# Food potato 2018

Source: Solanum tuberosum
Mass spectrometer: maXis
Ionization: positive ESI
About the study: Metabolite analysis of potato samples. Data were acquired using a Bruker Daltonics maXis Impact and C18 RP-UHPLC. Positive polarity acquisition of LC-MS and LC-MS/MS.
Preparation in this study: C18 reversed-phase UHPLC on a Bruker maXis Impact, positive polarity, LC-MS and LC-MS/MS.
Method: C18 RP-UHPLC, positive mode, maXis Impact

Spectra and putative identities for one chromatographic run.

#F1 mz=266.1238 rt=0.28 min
70.0657 6 C4H8N+
86.0605 13 C4H8NO+
87.0445 32 C4H7O2+
97.0284 20 C5H5O2+
98.0597 61 C5H8NO+
109.0295 8
110.0583 6
112.0763 8 C6H10NO+
116.0702 34 C5H10NO2+
122.0714 10
124.0746 10
126.0549 10 C6H8NO2+
127.0388 8 C6H7O3+
128.0700 52 C6H10NO2+
135.0904 7
136.0743 6
138.0551 8 C7H8NO2+
140.0701 8 C7H10NO2+
144.0643 9
145.0742 5
146.0804 6 C6H12NO3+
147.0907 6
152.0708 8 C8H10NO2+
163.0867 6
164.0712 13 C9H10NO2+
166.0852 9
170.0813 8 C8H12NO3+ (C2H8O4 lost)
177.1017 5
182.0811 23 C9H12NO3+ (CH8O4 lost)
188.0925 6 C8H14NO4+ (C2H6O3 lost)
194.0809 22 C10H12NO3+ (H8O4 lost)
212.0900 18
230.1013 57 C10H16NO5+ (2 H2O lost)
231.1029 5
248.1127 100 C10H18NO6+ (H2O lost)
249.1192 10
Call: C10H20NO7+; most likely C10H19NO7 as [M+H]+. No structure assigned.
Ranked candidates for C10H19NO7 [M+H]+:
1-[(3-carboxypropyl)amino]-1-deoxy-fructofuranose, O=C(O)CCCNCC1(O)OC(CO)C(O)C1O (30%)
O=C(O)CCCNCC1(O)OCC(O)C(O)C1O (9%)
O=C(O)CCCNC1C(O)OC(CO)C(O)C1O (6%)
O=C(O)CCCNCC(=O)C(O)C(O)C(O)CO (4%)
O=C(O)CCCNCC1OC(O)(CO)C(O)C1O (3%)
none of these (48%)

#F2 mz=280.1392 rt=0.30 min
72.0822 3
84.0818 11 C5H10N+
85.0287 2 C4H5O2+
87.0318 4
97.0293 3 C5H5O2+
102.0912 6 C5H12NO+
112.0394 6
114.0908 11 C6H12NO+
118.0869 3 C5H12NO2+
126.0911 4
127.0386 6
128.0691 3
130.0859 12 C6H12NO2+
136.0758 3
138.0556 2
138.0907 2 C8H12NO+
143.0573 8
150.0812 9
151.0889 2
152.1070 3 C9H14NO+
154.0858 9 C8H12NO2+
156.1019 6 C8H14NO2+
161.0684 17
168.1024 3 C9H14NO2+
170.1170 3 C9H16NO2+
180.1021 4
196.0965 7 C10H14NO3+ (CH8O4 lost)
198.1123 32 C10H16NO3+ (CH6O4 lost)
199.1167 3
216.1230 100 C10H18NO4+ (CH2O2 + H2O lost)
217.1269 9
234.1330 8 C10H20NO5+ (CH2O2 lost)
244.1178 35 C11H18NO5+ (2 H2O lost)
245.1217 4
262.1289 24 C11H20NO6+ (H2O lost)
263.1352 3
Call: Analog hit: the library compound | CC(C)(C)C(N)C(=O)OCC(=O)C(O)C(O)C(O)CO | [M+H]+ | delta -14.0157 | -CH2. Formula C11H21NO7, [M+H]+. The scaffold is a hypothesis.

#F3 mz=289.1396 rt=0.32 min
121.0760 24 C7H9N2+
131.0601 12 C8H7N2+
132.0683 9
133.0758 49 C8H9N2+
134.0829 21 C8H10N2+•
135.0911 20 C8H11N2+
137.0706 9 C7H9N2O+
145.0760 31 C9H9N2+
146.0826 9
147.0916 62 C9H11N2+
149.0709 18 C8H9N2O+
159.0916 22 C10H11N2+
161.0712 15 C9H9N2O+
161.1070 34 C10H13N2+
162.0785 13 C9H10N2O+•
163.0864 58 C9H11N2O+
171.0915 11 C11H11N2+
175.0867 100 C10H11N2O+
176.0901 13
177.1020 19 C10H13N2O+
181.0971 19 C9H13N2O2+
187.0867 17 C11H11N2O+
189.1023 74 C11H13N2O+
191.0816 22 C10H11N2O2+ (C2H10O4 lost)
193.0970 34 C10H13N2O2+ (C2H8O4 lost)
199.0869 9 C12H11N2O+ (H10O5 lost)
205.0969 36 C11H13N2O2+ (CH8O4 lost)
207.1129 12 C11H15N2O2+ (CH6O4 lost)
211.1077 20 C10H15N2O3+ (C2H6O3 lost)
217.0972 79 C12H13N2O2+ (H8O4 lost)
218.0997 8
223.1071 14 C11H15N2O3+ (CH6O3 lost)
235.1080 38 C12H15N2O3+ (3 H2O lost)
253.1179 29 C12H17N2O4+ (2 H2O lost)
271.1290 53 C12H19N2O5+ (H2O lost)
289.1396 65 precursor
Call: C12H21N2O6+; most likely C12H20N2O6 as [M+H]+. No structure assigned. Class: Diazines.
Ranked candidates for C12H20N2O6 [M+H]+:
4-[6-(2,3,4-trihydroxybutyl)pyrazin-2-yl]butane-1,2,3-triol, OCC(O)C(O)Cc1cncc(CC(O)C(O)CO)n1 (9%)
4-[5-(2,3,4-trihydroxybutyl)pyrazin-2-yl]butane-1,2,3-triol, OCC(O)C(O)Cc1cnc(CC(O)C(O)CO)cn1 (in silico) (6%)
none of these (85%)

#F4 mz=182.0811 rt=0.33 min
91.0546 100 C7H7+ benzyl/tropylium
92.0577 6
95.0494 42 C6H7O+ (*c1ccc(O)cc1)
96.0530 3
103.0546 4 C8H7+ (CH5NO3 lost)
105.0448 4
107.0492 22 C7H7O+ hydroxybenzyl
109.0649 6 C7H9O+ (*Cc1ccc(O)cc1)
117.0562 2
118.0651 8 C8H8N+ (CH2O2 + H2O lost)
119.0492 72 C8H7O+ (CH5NO2 lost)
120.0531 6
121.0730 2
122.0594 3
123.0440 56 C7H7O2+ (C2H5NO lost)
124.0470 3
136.0755 82 C8H10NO+ tyrosine immonium
137.0772 7
139.0614 2
147.0445 9 C9H7O2+ (H2O + NH3 lost)
164.0813 4
165.0552 2 C9H9O3+ (NH3 lost)
Call: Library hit: Tyrosine; C9H11NO3; [M+H]+; NC(Cc1ccc(O)cc1)C(=O)O. Isomers are not excluded. Possibly an in-source product of F1.

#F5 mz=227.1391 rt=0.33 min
106.0650 4
107.0593 6
108.0675 5
109.0761 9 C6H9N2+
121.0754 12 C7H9N2+
122.0839 5
123.0919 5 C7H11N2+
124.0739 4
133.0761 4 C8H9N2+ (C3H10O3 lost)
135.0917 64 C8H11N2+ (C3H8O3 lost)
136.0980 26
137.1070 11 C8H13N2+ (C3H6O3 lost)
139.0868 4
141.1013 8 C7H13N2O+ (C4H6O2 lost)
147.0915 5 C9H11N2+ (C2H8O3 lost)
149.0724 4
149.1070 100 C9H13N2+ (C2H6O3 lost)
150.1146 54 C9H14N2+•
151.0863 4
151.1202 6
162.1141 4
163.0873 4 C9H11N2O+ (C2H8O2 lost)
163.1226 30 C10H15N2+ (CH2O2 + H2O lost)
164.1072 4
165.1019 17 C9H13N2O+ (C2H6O2 lost)
166.1092 4
179.0817 4
179.1177 47 C10H15N2O+ (CH4O2 lost)
180.1205 5
181.0965 5 C9H13N2O2+ (C2H6O lost)
191.1181 29 C11H15N2O+ (2 H2O lost)
194.0810 4
209.1282 77 C11H17N2O2+ (H2O lost)
210.1322 7
225.1230 4
227.1392 60 precursor
Call: C11H19N2O3+; most likely C11H18N2O3 as [M+H]+. No structure assigned.

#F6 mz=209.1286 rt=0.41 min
87.0447 15 C4H7O2+
95.0604 5 C5H7N2+
107.0603 31 C6H7N2+
108.0685 11 C6H8N2+•
109.0758 9 C6H9N2+
119.0601 5 C7H7N2+ (C4H10O2 lost)
120.0788 6
121.0756 18 C7H9N2+ (C4H8O2 lost)
122.0840 12 C7H10N2+•
123.0913 100 C7H11N2+ (C4H6O2 lost)
124.0952 8
132.0800 16 C9H10N+ (C2H7NO2 lost)
133.0762 9 C8H9N2+ (C3H8O2 lost)
135.0917 33 C8H11N2+ (C3H6O2 lost)
136.0991 24 C8H12N2+•
137.1073 68 C8H13N2+ (C3H4O2 lost)
138.1103 6
145.0759 6 C9H9N2+ (C2H8O2 lost)
146.0831 7
147.0919 20 C9H11N2+ (C2H6O2 lost)
148.0753 7 C9H10NO+ (C2H7NO lost)
148.0964 5
149.1072 31 C9H13N2+ (C2H4O2 lost)
150.1150 23 C9H14N2+•
151.0871 6 C8H11N2O+ (C3H6O lost)
163.0859 5 C9H11N2O+ (C2H6O lost)
163.1228 9 C10H15N2+ (CH2O2 lost)
165.1027 5 C9H13N2O+ (C2H4O lost)
167.0815 6 C8H11N2O2+ (C3H6 lost)
175.0866 73 C10H11N2O+ (CH6O lost)
179.1171 6 C10H15N2O+ (CH2O lost)
191.1181 9 C11H15N2O+ (H2O lost)
193.0977 53 C10H13N2O2+ (CH4 lost)
193.1347 9
207.1125 8
209.1290 81 precursor
Call: Composition C11H17N2O2+; not identified further.

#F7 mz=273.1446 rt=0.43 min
121.0758 48 C7H9N2+
132.0684 21 C8H8N2+•
133.0756 45 C8H9N2+
134.0830 41 C8H10N2+•
135.0907 52 C8H11N2+
145.0760 61 C9H9N2+
146.0816 26
147.0917 100 C9H11N2+
148.0964 24
149.0706 15 C8H9N2O+
149.1063 17 C9H13N2+
159.0914 48 C10H11N2+
161.1069 28 C10H13N2+
162.0780 14 C9H10N2O+•
163.0859 40 C9H11N2O+
163.1215 22
164.1264 15
165.1022 26 C9H13N2O+
173.1073 18 C11H13N2+
175.0862 52 C10H11N2O+ (C2H10O4 lost)
177.1020 64 C10H13N2O+ (C2H8O4 lost)
187.0860 19 C11H11N2O+ (CH10O4 lost)
189.1022 54 C11H13N2O+ (CH8O4 lost)
191.1179 43 C11H15N2O+ (CH6O4 lost)
193.0980 24 C10H13N2O2+ (C2H8O3 lost)
195.1124 17 C10H15N2O2+ (C2H6O3 lost)
201.1021 18 C12H13N2O+ (H8O4 lost)
207.1129 25 C11H15N2O2+ (CH6O3 lost)
217.0974 15
218.1366 14
219.1130 77 C12H15N2O2+ (3 H2O lost)
236.1469 15
237.1236 48 C12H17N2O3+ (2 H2O lost)
254.1576 49
255.1340 52 C12H19N2O4+ (H2O lost)
273.1439 42 precursor
Call: C12H21N2O5+; most likely C12H20N2O5 as [M+H]+. No structure assigned.
Ranked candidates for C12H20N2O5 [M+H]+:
4-[5-(3,4-dihydroxybutyl)pyrazin-2-yl]butane-1,2,3-triol, OCC(O)CCc1cnc(CC(O)C(O)CO)cn1 (18%)
none of these (82%)

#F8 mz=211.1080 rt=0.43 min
80.0508 4
87.0444 14 C4H7O2+
105.0701 6 C8H9+
107.0606 44 C6H7N2+
108.0673 7
109.0760 9 C6H9N2+
119.0594 5 C7H7N2+ (C3H8O3 lost)
120.0728 4
121.0764 14 C7H9N2+ (C3H6O3 lost)
122.0837 5
123.0914 63 C7H11N2+ (C3H4O3 lost)
124.0945 6
125.0715 6 C6H9N2O+ (C4H6O2 lost)
132.0801 14 C9H10N+ (CH5NO3 lost)
133.0772 5
135.0920 21 C8H11N2+ (C2H4O3 lost)
136.0979 7
137.1069 10 C8H13N2+ (C2H2O3 lost)
147.0921 27 C9H11N2+ (CH2O2 + H2O lost)
148.0760 5 C9H10NO+ (CH5NO2 lost)
149.1075 48 C9H13N2+ (CH2O3 lost)
150.1130 13
151.0876 5
163.1227 36
164.1241 5
165.0648 6
165.1034 4
167.0818 7 C8H11N2O2+ (C2H4O lost)
175.0866 100 C10H11N2O+ (2 H2O lost)
176.0892 9
179.1168 4
193.0969 70 C10H13N2O2+ (H2O lost)
193.1333 12
194.1009 6
209.1288 36
211.1068 5 precursor
Call: Ion formula probably C10H15N2O3+.

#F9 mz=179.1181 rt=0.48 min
83.0617 8
94.0657 5 C6H8N+ (C4H7NO lost)
95.0613 5 C5H7N2+ (C5H8O lost)
96.0681 3
106.0650 3
107.0603 4 C6H7N2+ (C4H8O lost)
109.0762 8 C6H9N2+ (C4H6O lost)
118.0662 3
120.0679 8 C7H8N2+•
121.0758 20 C7H9N2+ (C3H6O lost)
122.0828 15
123.0914 4 C7H11N2+ (C3H4O lost)
131.0605 3
132.0483 3
132.0685 6
133.0757 79 C8H9N2+ (C2H6O lost)
134.0799 8
135.0910 20 C8H11N2+ (C2H4O lost)
136.0963 6
137.0718 4 C7H9N2O+ (C3H6 lost)
137.1057 4
145.0763 9 C9H9N2+ (CH6O lost)
146.0838 24 C9H10N2+•
147.0916 8 C9H11N2+ (CH4O lost)
148.0982 6
149.1076 7 C9H13N2+ (CH2O lost)
151.0876 4 C8H11N2O+ (C2H4 lost)
159.0917 27
160.0964 5
161.0705 5
161.1069 76 C10H13N2+ (H2O lost)
162.1113 11
163.1226 5
177.1025 9
177.1383 14
179.1176 100 precursor
Call: Composition C10H15N2O+; not identified further.

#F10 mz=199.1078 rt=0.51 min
80.0504 4 C5H6N+
93.0458 4
94.0643 2
95.0604 3
96.0681 3
107.0604 19 C6H7N2+ (C3H8O3 lost)
108.0683 40 C6H8N2+•
109.0761 72 C6H9N2+ (C3H6O3 lost)
110.0815 5
111.0552 6 C5H7N2O+ (C4H8O2 lost)
118.0634 6
119.0607 3
120.0682 10
121.0760 85 C7H9N2+ (C2H6O3 lost)
122.0817 12
125.0709 24 C6H9N2O+ (C3H6O2 lost)
132.0679 4
133.0760 77 C8H9N2+ (CH6O3 lost)
134.0819 12
135.0916 100 C8H11N2+ (CH2O2 + H2O lost)
136.0945 7
137.0707 19 C7H9N2O+ (C2H6O2 lost)
138.0779 4
145.0758 23 C9H9N2+ (3 H2O lost)
146.0798 3
148.0626 3
151.0866 11 C8H11N2O+ (CH4O2 lost)
163.0866 50 C9H11N2O+ (2 H2O lost)
164.0900 3
181.0972 11 C9H13N2O2+ (H2O lost)
197.1113 2
199.1072 6 precursor
Call: Composition C9H15N2O3+; not identified further.

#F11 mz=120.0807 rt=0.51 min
77.0390 11 C6H5+ (C2H5N lost)
91.0542 42 C7H7+ (CH3N lost)
92.0570 4
93.0681 3
95.0489 9
102.0463 8
103.0543 100 C8H7+ (NH3 lost)
104.0570 14
105.0448 14
117.0582 2
118.0641 13
120.0780 10
Call: Composition C8H10N+; not identified further.

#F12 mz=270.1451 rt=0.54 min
107.0608 12 C6H7N2+
109.0761 16 C6H9N2+
121.0771 19
123.0915 17 C7H11N2+
131.0594 13
133.0755 39 C8H9N2+
135.0917 80 C8H11N2+
136.0757 12 C8H10NO+
136.0947 9
145.0757 24 C9H9N2+
146.0838 10
147.0912 27 C9H11N2+
149.1076 11 C9H13N2+
151.0865 39 C8H11N2O+
161.0707 13 C9H9N2O+
161.1069 14 C10H13N2+
163.0865 100 C9H11N2O+
164.0922 12
165.1031 14 C9H13N2O+
175.0874 17 C10H11N2O+ (C2H9NO3 lost)
177.1036 10
178.0968 15 C9H12N3O+ (C3H8O3 lost)
179.0820 11 C9H11N2O2+ (C3H9NO2 lost)
182.0810 15 C9H12NO3+ (C3H8N2O lost)
183.1121 12 C9H15N2O2+ (C3H5NO2 lost)
189.1028 27 C11H13N2O+ (CH7NO3 lost)
193.0978 12 C10H13N2O2+ (C2H7NO2 lost)
196.1091 12 C11H16O3+•
199.1079 24 C9H15N2O3+ (C3H5NO lost)
207.1140 13
217.0969 18 C12H13N2O2+ (2 H2O + NH3 lost)
223.1072 10 C11H15N2O3+ (CH5NO lost)
235.1065 17
251.1398 10
252.1699 16
253.1184 21 C12H17N2O4+ (NH3 lost)
Call: C12H20N3O4+; most likely C12H19N3O4 as [M+H]+. No structure assigned.

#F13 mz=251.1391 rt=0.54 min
87.0447 9 C4H7O2+
109.0771 6
123.0545 5 C6H7N2O+
123.0914 18 C7H11N2+
133.0751 5 C8H9N2+
135.0931 9
145.0741 6
146.0825 4
147.0922 18 C9H11N2+
148.0747 5
149.0715 4 C8H9N2O+
149.1077 12 C9H13N2+
151.0865 8 C8H11N2O+
152.1070 11 C9H14NO+ (C4H5NO2 lost)
159.0914 4 C10H11N2+ (C3H8O3 lost)
160.0993 7
161.1071 11 C10H13N2+ (C3H6O3 lost)
163.0873 11 C9H11N2O+ (C4H8O2 lost)
165.1024 100 C9H13N2O+ (C4H6O2 lost)
166.1046 9
175.0865 5 C10H11N2O+ (C3H8O2 lost)
178.0857 5 C10H12NO2+ (C3H7NO lost)
178.1215 5
179.1179 14 C10H15N2O+ (C3H4O2 lost)
189.1025 6 C11H13N2O+ (C2H6O2 lost)
190.1217 4 C12H16NO+ (CH3NO2 lost)
191.0813 6 C10H11N2O2+ (C3H8O lost)
192.1025 5 C11H14NO2+ (C2H5NO lost)
205.0984 4
206.1196 4
207.1125 9 C11H15N2O2+ (C2H4O lost)
233.1294 5 C13H17N2O2+ (H2O lost)
237.1229 9 C12H17N2O3+ (CH2 lost)
249.1238 13
249.1614 8
251.1389 74 precursor
Call: Composition C13H19N2O3+; not identified further.

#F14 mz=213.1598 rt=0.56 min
94.0660 8 C6H8N+
108.0698 3
109.0762 27 C6H9N2+
110.0836 6
121.0760 14
122.0835 23 C7H10N2+•
123.0910 8 C7H11N2+ (C4H10O2 lost)
126.0559 3
133.0752 11 C8H9N2+ (C3H12O2 lost)
135.0929 7
136.0988 6
137.1073 40 C8H13N2+ (C3H8O2 lost)
138.1149 57
139.0863 8 C7H11N2O+ (C4H10O lost)
139.1198 7
147.0917 35 C9H11N2+ (C2H10O2 lost)
148.0993 19 C9H12N2+•
149.1050 6
151.1223 22 C9H15N2+ (C2H6O2 lost)
152.0705 3
152.1300 8
159.0909 4
164.1311 5
165.1022 37 C9H13N2O+ (C2H8O lost)
165.1388 13 C10H17N2+ (CH4O2 lost)
166.1096 27 C9H14N2O+•
177.1010 4
177.1390 30 C11H17N2+ (2 H2O lost)
178.1421 3
183.1133 6 C9H15N2O2+ (C2H6 lost)
184.1203 4
195.1118 4
195.1490 100 C11H19N2O+ (H2O lost)
196.1522 10
211.1437 3
213.1600 38 precursor
Call: Composition C11H21N2O2+; not identified further.

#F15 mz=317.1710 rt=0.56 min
110.0590 13
135.0910 52 C8H11N2+
145.0759 20 C9H9N2+
146.0841 15 C9H10N2+•
147.0923 18 C9H11N2+
148.0988 18 C9H12N2+•
149.1068 69 C9H13N2+
159.0925 24 C10H11N2+
161.1060 34
162.1141 13
163.1225 18 C10H15N2+
165.1031 14 C9H13N2O+
171.0910 13 C11H11N2+
173.1084 18
175.1234 26 C11H15N2+
189.1018 29 C11H13N2O+
191.1173 64 C11H15N2O+
203.1177 46 C12H15N2O+
205.1319 16
209.1283 45 C11H17N2O2+
215.1175 17 C13H15N2O+
217.1335 23 C13H17N2O+
219.1129 19 C12H15N2O2+ (C2H10O4 lost)
220.0582 15
221.1279 34 C12H17N2O2+ (C2H8O4 lost)
233.1277 26 C13H17N2O2+ (CH8O4 lost)
235.1074 18 C12H15N2O3+ (C2H10O3 lost)
239.1396 61 C12H19N2O3+ (C2H6O3 lost)
245.1274 31 C14H17N2O2+ (H8O4 lost)
251.1359 15
263.1397 29 C14H19N2O3+ (3 H2O lost)
281.1498 42 C14H21N2O4+ (2 H2O lost)
299.1600 66 C14H23N2O5+ (H2O lost)
302.1498 18
315.1853 22
317.1714 100 precursor
Call: C14H25N2O6+; most likely C14H24N2O6 as [M+H]+. No structure assigned.
Ranked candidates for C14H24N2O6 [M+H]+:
CC(c1cnc(C(C)C(O)C(O)CO)cn1)C(O)C(O)CO (18%)
none of these (82%)

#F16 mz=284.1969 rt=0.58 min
108.0461 13
110.0598 29 C6H8NO+
121.0747 31
133.0756 18 C8H9N2+
134.0819 14 C5H12NO3+
135.0902 19
136.0394 30 C7H6NO2+
136.0756 41 C8H10NO+
137.0729 18
137.1071 18 C8H13N2+
147.0912 32 C9H11N2+
148.1011 14
149.1077 39 C9H13N2+
150.1103 26
151.0867 16 C8H11N2O+
152.0697 13 C8H10NO2+
154.0855 17 C8H12NO2+
161.1068 13
162.0551 15
177.1038 16
177.1388 100 C11H17N2+
179.1166 23
180.0652 29
189.1379 23 C12H17N2+ (C2H9NO3 lost)
194.1394 13
195.1492 14 C11H19N2O+ (C3H7NO2 lost)
196.1145 19
197.0930 13 C9H13N2O3+ (C5H13N lost)
201.1394 16 C13H17N2+ (CH9NO3 lost)
208.0601 19
219.1516 14
231.1497 30 C14H19N2O+ (2 H2O + NH3 lost)
249.1597 46 C14H21N2O2+ (H2O + NH3 lost)
267.1705 66 C14H23N2O3+ (NH3 lost)
282.1512 20
284.1953 23 precursor
Call: Ion formula probably C14H26N3O3+.

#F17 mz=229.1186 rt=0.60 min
94.0661 8 C6H8N+
95.0616 7
96.0451 7 C5H6NO+
107.0598 14 C6H7N2+
108.0682 11 C6H8N2+•
109.0765 12 C6H9N2+
110.0633 7
110.0843 9
111.0897 8
121.0736 7
122.0827 44
123.0546 46 C6H7N2O+
123.0913 78 C7H11N2+
124.0754 8 C7H10NO+
125.0714 8 C6H9N2O+
132.0676 23 C8H8N2+•
133.0725 7
135.0915 29 C8H11N2+ (C2H6O4 lost)
136.1005 9
137.0706 16 C7H9N2O+ (C3H8O3 lost)
137.1093 8
138.0785 100 C7H10N2O+•
139.0851 62
147.0924 19 C9H11N2+ (CH6O4 lost)
149.0732 14
151.0868 99 C8H11N2O+ (C2H6O3 lost)
152.0920 10
163.0876 17 C9H11N2O+ (CH6O3 lost)
164.0701 7 C9H10NO2+ (CH7NO2 lost)
165.1025 10 C9H13N2O+ (CH2O2 + H2O lost)
171.0907 7
175.0864 13 C10H11N2O+ (3 H2O lost)
193.0980 12 C10H13N2O2+ (2 H2O lost)
209.1259 7
227.1411 8
229.1204 14 precursor
Call: C10H17N2O4+; most likely C10H16N2O4 as [M+H]+. No structure assigned.
Ranked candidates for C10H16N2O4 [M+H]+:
1-(5-ethylpyrazin-2-yl)butane-1,2,3,4-tetrol, CCc1cnc(C(O)C(O)C(O)CO)cn1 (18%)
1-(6-ethylpyrazin-2-yl)butane-1,2,3,4-tetrol, CCc1cncc(C(O)C(O)C(O)CO)n1 (14%)
1-(5,6-dimethylpyrazin-2-yl)butane-1,2,3,4-tetrol, Cc1ncc(C(O)C(O)C(O)CO)nc1C (4%)
none of these (64%)

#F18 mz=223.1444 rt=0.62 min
87.0444 4
95.0603 4
96.0685 3
122.0835 4
133.0754 4
135.0912 11 C8H11N2+ (C4H8O2 lost)
137.1072 100 C8H13N2+ (C4H6O2 lost)
138.1101 7
149.1062 2
161.1071 6 C10H13N2+ (C2H6O2 lost)
165.1020 3
221.1277 2
223.1444 56 precursor
Call: Composition C12H19N2O2+; not identified further. Possibly formed in the source.
